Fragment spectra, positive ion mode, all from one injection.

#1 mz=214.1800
low (<5%): 126.0912 [C7H12NO+ (loss of C5H12O)], 87.0801 [C5H11O+ (loss of C7H13NO)], 55.0540, 84.0885, 58.0648 | mid (5-30%): 132.1017 [C6H14NO2+ (loss of C6H10)], 100.1118 [C6H14N+ (loss of C6H10O2)], 71.0852 [C5H11+ (loss of C7H13NO2)] | high (>30%): 214.1798 [C12H24NO2+ precursor], 83.0852 [C6H11+ (loss of C6H13NO2)]
Call: The ion is C12H24NO2+. It comes off at 12.1 min.

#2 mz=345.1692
mid (5-30%): 267.1375 [C18H19O2+ (loss of C2H6O3)], 239.1422 [C17H19O+ (loss of C3H6O4)], 201.0909 [C13H13O2+ (loss of C7H12O3)], 229.0857 [C14H13O3+ (loss of C6H12O2)], 161.0958 [C11H13O+ (loss of C9H12O4)], 257.1532 [C17H21O2+ (loss of C3H4O3)], 173.0959 [C12H13O+ (loss of C8H12O4)] | high (>30%): 285.1481 [C18H21O3+ (loss of C2H4O2)], 149.0596 [C9H9O2+ (loss of C11H16O3)], 345.1693 [C20H25O5+ precursor]
Call: The ion is C20H25O5+. It comes off at 12.1 min.

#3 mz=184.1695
low (<5%): 153.9564, 56.0377, 129.0273, 126.0465 | mid (5-30%): 160.0303, 83.0856 [C6H11+ (loss of C5H11NO)] | high (>30%): 184.1693 [C11H22NO+ precursor], 102.0911 [C5H12NO+ (loss of C6H10)]
Call: Ion C11H22NO+, likely [M+H]+ of C11H21NO; structure open. It comes off at 12.1 min.

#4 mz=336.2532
mid (5-30%): 300.2315 [C20H30NO+ (loss of 2 H2O)], 133.1010 [C10H13+] | high (>30%): 165.1271 [C11H17O+ (loss of C9H17NO2)], 336.2522 [C20H34NO3+ precursor], 318.2421 [C20H32NO2+ (loss of H2O)], 166.1224 [C10H16NO+ (loss of C10H18O2)], 121.1009 [C9H13+], 107.0852 [C8H11+], 285.2209, 288.2313 [C19H30NO+ (loss of CH4O2)]
Call: The ion is C20H34NO3+. It comes off at 12.2 min.

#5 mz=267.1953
low (<5%): 189.1271 [C13H17O+ (loss of C3H10O2)], 193.1220 | mid (5-30%): 213.1634 [C16H21+ (loss of 3 H2O)], 175.1116, 267.1948 [C16H27O3+ precursor], 203.1791 [C15H23+ (loss of CH2O2 + H2O)], 171.1166 [C13H15+ (loss of C3H12O3)], 147.1166 [C11H15+ (loss of C5H12O3)] | high (>30%): 231.1739 [C16H23O+ (loss of 2 H2O)], 249.1845 [C16H25O2+ (loss of H2O)]
Call: Level 3: related to the [M+H-H2O]+ ion of aphidicolin, CC1(CO)C(O)CCC2(C)C1CCC1CC3CC12CCC3(O)CO, with -C4H6 (-54.0470 Da). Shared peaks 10, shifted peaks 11. Ion formula C16H27O3+. The link is tentative. It comes off at 12.2 min.

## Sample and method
Species: Ostreopsis
Acquired on: LTQ Orbitrap Elite
Material: culture supernatant
Extract: PPL solid phase extraction at pH 2
Study: Non-targted LC-MS/MS of Ostreopsis exometabolome from culture PPL extracts and PLTX standard
Accession: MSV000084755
